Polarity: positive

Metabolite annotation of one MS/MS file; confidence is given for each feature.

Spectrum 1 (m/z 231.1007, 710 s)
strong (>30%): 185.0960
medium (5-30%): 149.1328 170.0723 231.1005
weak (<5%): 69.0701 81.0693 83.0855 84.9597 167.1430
C14H15O3+; most likely C14H14O3 as [M+H]+. No structure assigned. Class: Naphthalenes.
Annotated peaks: m/z 185.0960 C13H13O+ loss of CH2O2; m/z 231.1005 C14H15O3+ precursor

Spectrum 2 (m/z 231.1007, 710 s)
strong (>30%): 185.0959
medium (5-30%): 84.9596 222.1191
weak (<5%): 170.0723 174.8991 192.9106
C14H15O3+; most likely C14H14O3 as [M+H]+. No structure assigned.
Annotated peaks: m/z 185.0959 C13H13O+ loss of CH2O2

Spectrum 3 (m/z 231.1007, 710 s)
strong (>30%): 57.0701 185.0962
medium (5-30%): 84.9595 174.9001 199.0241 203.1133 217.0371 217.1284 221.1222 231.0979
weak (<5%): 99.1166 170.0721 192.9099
C14H15O3+; most likely C14H14O3 as [M+H]+. No structure assigned. Class: Naphthalenes.
Annotated peaks: m/z 57.0701 C4H9+; m/z 185.0962 C13H13O+ loss of CH2O2

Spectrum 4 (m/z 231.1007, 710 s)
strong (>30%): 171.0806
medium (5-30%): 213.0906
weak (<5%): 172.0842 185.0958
Composition C14H15O3+; not identified further.
Annotated peaks: m/z 171.0806 C12H11O+ loss of C2H4O2; m/z 213.0906 C14H13O2+ loss of H2O

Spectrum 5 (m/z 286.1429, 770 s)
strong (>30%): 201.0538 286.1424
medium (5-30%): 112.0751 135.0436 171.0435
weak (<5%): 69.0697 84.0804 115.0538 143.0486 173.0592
Putatively Piperine (C17H19NO3, [M+H]+): C1CCN(C(=O)C=CC=Cc2ccc3c(c2)OCO3)CC1.
Annotated peaks: m/z 69.0697 C5H9+; m/z 84.0804 C5H10N+ tetrahydropyridinium (piperidine type); m/z 112.0751 C6H10NO+; m/z 115.0538 C9H7+; m/z 135.0436 C8H7O2+; m/z 143.0486 C10H7O+; m/z 171.0435 C11H7O2+; m/z 173.0592 C11H9O2+; m/z 201.0538 C12H9O3+ loss of C5H11N; m/z 286.1424 C17H20NO3+ precursor

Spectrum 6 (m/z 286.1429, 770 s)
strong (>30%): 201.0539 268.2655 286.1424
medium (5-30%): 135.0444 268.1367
Composition C17H20NO3+; not identified further.
Annotated peaks: m/z 135.0444 C8H7O2+; m/z 201.0539 C12H9O3+ loss of C5H11N; m/z 286.1424 C17H20NO3+ precursor

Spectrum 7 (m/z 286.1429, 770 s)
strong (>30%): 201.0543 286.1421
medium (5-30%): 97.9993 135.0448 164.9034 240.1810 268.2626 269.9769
Composition C17H20NO3+; not identified further. Class: Benzodioxoles.
Annotated peaks: m/z 97.9993 C4H2O3+•; m/z 135.0448 C8H7O2+; m/z 201.0543 C12H9O3+ loss of C5H11N; m/z 286.1421 C17H20NO3+ precursor

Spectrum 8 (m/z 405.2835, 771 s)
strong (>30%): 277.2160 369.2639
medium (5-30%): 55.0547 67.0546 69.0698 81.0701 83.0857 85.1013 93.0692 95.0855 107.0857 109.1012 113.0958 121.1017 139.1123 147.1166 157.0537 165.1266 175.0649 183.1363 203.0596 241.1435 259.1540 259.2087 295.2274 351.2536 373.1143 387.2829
C21H41O7+; most likely C21H40O7 as [M+H]+. No structure assigned.
Annotated peaks: m/z 55.0547 C4H7+; m/z 67.0546 C5H7+; m/z 69.0698 C5H9+; m/z 81.0701 C6H9+; m/z 83.0857 C6H11+; m/z 85.1013 C6H13+; m/z 93.0692 C7H9+; m/z 95.0855 C7H11+; m/z 107.0857 C8H11+; m/z 109.1012 C8H13+; m/z 113.0958 C7H13O+; m/z 121.1017 C9H13+; m/z 139.1123 C9H15O+; m/z 147.1166 C11H15+; m/z 165.1266 C11H17O+; m/z 259.1540 C13H23O5+; m/z 277.2160 C18H29O2+; m/z 295.2274 C18H31O3+; m/z 351.2536 C21H35O4+ loss of 3 H2O; m/z 369.2639 C21H37O5+ loss of 2 H2O

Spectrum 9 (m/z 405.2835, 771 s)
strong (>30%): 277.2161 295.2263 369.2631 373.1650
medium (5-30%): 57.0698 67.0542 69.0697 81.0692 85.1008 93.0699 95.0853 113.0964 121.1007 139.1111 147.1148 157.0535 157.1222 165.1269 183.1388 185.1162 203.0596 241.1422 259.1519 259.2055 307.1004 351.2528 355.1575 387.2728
C21H41O7+; most likely C21H40O7 as [M+H]+. No structure assigned.
Annotated peaks: m/z 57.0698 C4H9+; m/z 67.0542 C5H7+; m/z 69.0697 C5H9+; m/z 81.0692 C6H9+; m/z 85.1008 C6H13+; m/z 93.0699 C7H9+; m/z 95.0853 C7H11+; m/z 113.0964 C7H13O+; m/z 121.1007 C9H13+; m/z 139.1111 C9H15O+; m/z 157.1222 C9H17O2+; m/z 165.1269 C11H17O+; m/z 183.1388 C11H19O2+; m/z 259.2055 C18H27O+; m/z 277.2161 C18H29O2+; m/z 295.2263 C18H31O3+; m/z 351.2528 C21H35O4+ loss of 3 H2O; m/z 369.2631 C21H37O5+ loss of 2 H2O; m/z 387.2728 C21H39O6+ loss of H2O

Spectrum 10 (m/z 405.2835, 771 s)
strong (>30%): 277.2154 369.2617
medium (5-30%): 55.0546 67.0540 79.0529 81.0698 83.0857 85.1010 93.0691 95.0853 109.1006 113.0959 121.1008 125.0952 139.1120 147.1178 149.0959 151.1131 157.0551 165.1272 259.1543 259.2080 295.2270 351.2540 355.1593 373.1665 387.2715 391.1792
C21H41O7+; most likely C21H40O7 as [M+H]+. No structure assigned. Class: Fatty Acyls.
Annotated peaks: m/z 55.0546 C4H7+; m/z 67.0540 C5H7+; m/z 81.0698 C6H9+; m/z 83.0857 C6H11+; m/z 85.1010 C6H13+; m/z 93.0691 C7H9+; m/z 95.0853 C7H11+; m/z 109.1006 C8H13+; m/z 113.0959 C7H13O+; m/z 121.1008 C9H13+; m/z 125.0952 C8H13O+; m/z 139.1120 C9H15O+; m/z 147.1178 C11H15+; m/z 149.0959 C10H13O+; m/z 165.1272 C11H17O+; m/z 259.1543 C13H23O5+; m/z 277.2154 C18H29O2+; m/z 295.2270 C18H31O3+; m/z 351.2540 C21H35O4+ loss of 3 H2O

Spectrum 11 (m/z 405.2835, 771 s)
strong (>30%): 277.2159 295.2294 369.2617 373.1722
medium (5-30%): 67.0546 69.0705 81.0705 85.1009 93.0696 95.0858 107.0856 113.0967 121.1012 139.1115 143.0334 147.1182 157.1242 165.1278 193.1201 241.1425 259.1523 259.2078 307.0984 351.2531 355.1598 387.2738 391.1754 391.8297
C21H41O7+; most likely C21H40O7 as [M+H]+. No structure assigned. Class: Fatty Acyls.
Annotated peaks: m/z 67.0546 C5H7+; m/z 69.0705 C5H9+; m/z 81.0705 C6H9+; m/z 85.1009 C6H13+; m/z 93.0696 C7H9+; m/z 95.0858 C7H11+; m/z 107.0856 C8H11+; m/z 113.0967 C7H13O+; m/z 121.1012 C9H13+; m/z 139.1115 C9H15O+; m/z 143.0334 C6H7O4+; m/z 165.1278 C11H17O+; m/z 277.2159 C18H29O2+; m/z 351.2531 C21H35O4+ loss of 3 H2O; m/z 387.2738 C21H39O6+ loss of H2O

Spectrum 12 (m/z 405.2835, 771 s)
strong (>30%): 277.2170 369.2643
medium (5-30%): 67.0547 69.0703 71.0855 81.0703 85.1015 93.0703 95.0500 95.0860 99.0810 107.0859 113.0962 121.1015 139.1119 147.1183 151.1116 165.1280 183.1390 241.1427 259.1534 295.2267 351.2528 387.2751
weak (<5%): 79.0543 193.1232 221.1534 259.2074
C21H41O7+; most likely C21H40O7 as [M+H]+. No structure assigned. Class: Fatty Acyls.
Annotated peaks: m/z 67.0547 C5H7+; m/z 69.0703 C5H9+; m/z 71.0855 C5H11+; m/z 79.0543 C6H7+; m/z 81.0703 C6H9+; m/z 85.1015 C6H13+; m/z 93.0703 C7H9+; m/z 95.0500 C6H7O+; m/z 95.0860 C7H11+; m/z 99.0810 C6H11O+; m/z 107.0859 C8H11+; m/z 113.0962 C7H13O+; m/z 121.1015 C9H13+; m/z 139.1119 C9H15O+; m/z 151.1116 C10H15O+; m/z 165.1280 C11H17O+; m/z 193.1232 C12H17O2+; m/z 221.1534 C14H21O2+; m/z 259.1534 C13H23O5+; m/z 277.2170 C18H29O2+; m/z 295.2267 C18H31O3+; m/z 351.2528 C21H35O4+ loss of 3 H2O; m/z 369.2643 C21H37O5+ loss of 2 H2O; m/z 387.2751 C21H39O6+ loss of H2O

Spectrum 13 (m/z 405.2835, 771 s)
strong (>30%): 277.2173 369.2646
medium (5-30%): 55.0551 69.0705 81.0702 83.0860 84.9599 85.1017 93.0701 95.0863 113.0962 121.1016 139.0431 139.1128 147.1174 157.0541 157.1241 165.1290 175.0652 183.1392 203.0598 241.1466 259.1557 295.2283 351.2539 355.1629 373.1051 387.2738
C21H41O7+; most likely C21H40O7 as [M+H]+. No structure assigned. Class: Fatty Acyls.
Annotated peaks: m/z 55.0551 C4H7+; m/z 69.0705 C5H9+; m/z 81.0702 C6H9+; m/z 83.0860 C6H11+; m/z 85.1017 C6H13+; m/z 93.0701 C7H9+; m/z 95.0863 C7H11+; m/z 113.0962 C7H13O+; m/z 121.1016 C9H13+; m/z 147.1174 C11H15+; m/z 277.2173 C18H29O2+; m/z 351.2539 C21H35O4+ loss of 3 H2O; m/z 369.2646 C21H37O5+ loss of 2 H2O; m/z 387.2738 C21H39O6+ loss of H2O

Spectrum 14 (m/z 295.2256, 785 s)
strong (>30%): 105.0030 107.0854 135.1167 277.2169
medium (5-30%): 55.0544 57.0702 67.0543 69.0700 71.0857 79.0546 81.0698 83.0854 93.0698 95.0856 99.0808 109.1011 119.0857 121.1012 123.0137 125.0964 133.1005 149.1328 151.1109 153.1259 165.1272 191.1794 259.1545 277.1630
[M+H]+ of C18H30O3. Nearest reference: FA 18:3;O; the fit is partial. Only the carbons, unsaturation and extra oxygens of the chain are known. (fatty acid).
Annotated peaks: m/z 55.0544 C4H7+; m/z 57.0702 C4H9+; m/z 67.0543 C5H7+; m/z 69.0700 C5H9+; m/z 71.0857 C5H11+; m/z 79.0546 C6H7+; m/z 81.0698 C6H9+; m/z 83.0854 C6H11+; m/z 93.0698 C7H9+; m/z 95.0856 C7H11+; m/z 99.0808 C6H11O+; m/z 107.0854 C8H11+; m/z 109.1011 C8H13+; m/z 119.0857 C9H11+; m/z 121.1012 C9H13+; m/z 125.0964 C8H13O+; m/z 133.1005 C10H13+; m/z 135.1167 C10H15+; m/z 149.1328 C11H17+; m/z 151.1109 C10H15O+; m/z 165.1272 C11H17O+; m/z 277.2169 C18H29O2+ loss of H2O

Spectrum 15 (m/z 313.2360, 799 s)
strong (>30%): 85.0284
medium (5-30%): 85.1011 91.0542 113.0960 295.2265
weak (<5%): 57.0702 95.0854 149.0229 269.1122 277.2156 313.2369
Composition C18H33O4+; not identified further.
Annotated peaks: m/z 85.0284 C4H5O2+; m/z 85.1011 C6H13+; m/z 91.0542 C7H7+; m/z 95.0854 C7H11+; m/z 113.0960 C7H13O+; m/z 295.2265 C18H31O3+ loss of H2O; m/z 313.2369 C18H33O4+ precursor

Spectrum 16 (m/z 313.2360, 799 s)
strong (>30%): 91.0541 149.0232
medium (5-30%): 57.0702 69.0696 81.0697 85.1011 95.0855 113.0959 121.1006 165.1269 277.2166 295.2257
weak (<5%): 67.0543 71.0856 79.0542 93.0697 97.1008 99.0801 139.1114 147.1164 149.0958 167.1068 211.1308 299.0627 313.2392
Composition C18H33O4+; not identified further.
Annotated peaks: m/z 57.0702 C4H9+; m/z 67.0543 C5H7+; m/z 69.0696 C5H9+; m/z 81.0697 C6H9+; m/z 85.1011 C6H13+; m/z 91.0541 C7H7+; m/z 93.0697 C7H9+; m/z 95.0855 C7H11+; m/z 99.0801 C6H11O+; m/z 113.0959 C7H13O+; m/z 121.1006 C9H13+; m/z 139.1114 C9H15O+; m/z 147.1164 C11H15+; m/z 165.1269 C11H17O+; m/z 277.2166 C18H29O2+ loss of 2 H2O; m/z 295.2257 C18H31O3+ loss of H2O; m/z 313.2392 C18H33O4+ precursor

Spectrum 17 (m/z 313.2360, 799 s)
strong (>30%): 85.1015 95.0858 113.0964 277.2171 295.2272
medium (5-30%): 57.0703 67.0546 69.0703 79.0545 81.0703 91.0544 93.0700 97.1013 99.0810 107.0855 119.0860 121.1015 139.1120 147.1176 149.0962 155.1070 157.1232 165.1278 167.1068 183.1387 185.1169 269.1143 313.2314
Composition C18H33O4+; not identified further.
Possible structures for C18H32O4 [M+H]+ (probability): 10,12-dioxooctadecanoic acid, CCCCCCC(=O)CC(=O)CCCCCCCCC(=O)O 13%; none of these 87%
Annotated peaks: m/z 57.0703 C4H9+; m/z 67.0546 C5H7+; m/z 69.0703 C5H9+; m/z 79.0545 C6H7+; m/z 81.0703 C6H9+; m/z 85.1015 C6H13+; m/z 91.0544 C7H7+; m/z 93.0700 C7H9+; m/z 95.0858 C7H11+; m/z 97.1013 C7H13+; m/z 99.0810 C6H11O+; m/z 107.0855 C8H11+; m/z 113.0964 C7H13O+; m/z 119.0860 C9H11+; m/z 121.1015 C9H13+; m/z 139.1120 C9H15O+; m/z 147.1176 C11H15+; m/z 149.0962 C10H13O+; m/z 155.1070 C9H15O2+; m/z 157.1232 C9H17O2+; m/z 165.1278 C11H17O+; m/z 167.1068 C10H15O2+; m/z 183.1387 C11H19O2+; m/z 185.1169 C10H17O3+; m/z 277.2171 C18H29O2+ loss of 2 H2O; m/z 295.2272 C18H31O3+ loss of H2O

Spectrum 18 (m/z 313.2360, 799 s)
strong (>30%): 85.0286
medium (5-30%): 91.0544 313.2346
Composition C18H33O4+; not identified further.
Annotated peaks: m/z 85.0286 C4H5O2+; m/z 91.0544 C7H7+; m/z 313.2346 C18H33O4+ precursor

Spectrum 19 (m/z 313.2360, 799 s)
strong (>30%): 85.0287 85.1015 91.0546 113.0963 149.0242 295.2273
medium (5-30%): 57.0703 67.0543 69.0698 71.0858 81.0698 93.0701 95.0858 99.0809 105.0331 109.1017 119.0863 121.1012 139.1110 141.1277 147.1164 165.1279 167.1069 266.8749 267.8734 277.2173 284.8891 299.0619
Composition C18H33O4+; not identified further.
Annotated peaks: m/z 57.0703 C4H9+; m/z 67.0543 C5H7+; m/z 69.0698 C5H9+; m/z 71.0858 C5H11+; m/z 81.0698 C6H9+; m/z 85.0287 C4H5O2+; m/z 85.1015 C6H13+; m/z 91.0546 C7H7+; m/z 93.0701 C7H9+; m/z 95.0858 C7H11+; m/z 99.0809 C6H11O+; m/z 105.0331 C7H5O+; m/z 109.1017 C8H13+; m/z 113.0963 C7H13O+; m/z 119.0863 C9H11+; m/z 121.1012 C9H13+; m/z 139.1110 C9H15O+; m/z 141.1277 C9H17O+; m/z 147.1164 C11H15+; m/z 165.1279 C11H17O+; m/z 167.1069 C10H15O2+; m/z 277.2173 C18H29O2+ loss of 2 H2O; m/z 295.2273 C18H31O3+ loss of H2O

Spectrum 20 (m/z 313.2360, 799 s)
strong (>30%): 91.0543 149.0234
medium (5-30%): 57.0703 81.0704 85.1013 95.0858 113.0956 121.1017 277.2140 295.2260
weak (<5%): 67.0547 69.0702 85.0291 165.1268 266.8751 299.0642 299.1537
Composition C18H33O4+; not identified further.
Annotated peaks: m/z 57.0703 C4H9+; m/z 67.0547 C5H7+; m/z 81.0704 C6H9+; m/z 85.0291 C4H5O2+; m/z 85.1013 C6H13+; m/z 91.0543 C7H7+; m/z 95.0858 C7H11+; m/z 113.0956 C7H13O+; m/z 121.1017 C9H13+; m/z 295.2260 C18H31O3+ loss of H2O

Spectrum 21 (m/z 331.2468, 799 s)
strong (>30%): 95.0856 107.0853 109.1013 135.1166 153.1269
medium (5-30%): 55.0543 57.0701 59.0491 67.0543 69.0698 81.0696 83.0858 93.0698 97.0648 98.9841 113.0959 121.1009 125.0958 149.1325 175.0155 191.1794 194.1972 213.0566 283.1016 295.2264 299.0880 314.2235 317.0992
Best ion formula, uncertain: C18H35O5+.
Annotated peaks: m/z 55.0543 C4H7+; m/z 57.0701 C4H9+; m/z 59.0491 C3H7O+; m/z 67.0543 C5H7+; m/z 69.0698 C5H9+; m/z 81.0696 C6H9+; m/z 83.0858 C6H11+; m/z 93.0698 C7H9+; m/z 95.0856 C7H11+; m/z 97.0648 C6H9O+; m/z 107.0853 C8H11+; m/z 109.1013 C8H13+; m/z 113.0959 C7H13O+; m/z 121.1009 C9H13+; m/z 125.0958 C8H13O+; m/z 135.1166 C10H15+; m/z 149.1325 C11H17+; m/z 153.1269 C10H17O+; m/z 295.2264 C18H31O3+ loss of 2 H2O

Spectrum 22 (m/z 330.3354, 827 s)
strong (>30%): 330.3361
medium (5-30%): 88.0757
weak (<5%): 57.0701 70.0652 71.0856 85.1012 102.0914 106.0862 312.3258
Composition C20H44NO2+; not identified further.
Annotated peaks: m/z 57.0701 C4H9+; m/z 71.0856 C5H11+; m/z 85.1012 C6H13+; m/z 312.3258 C20H42NO+ loss of H2O; m/z 330.3361 C20H44NO2+ precursor
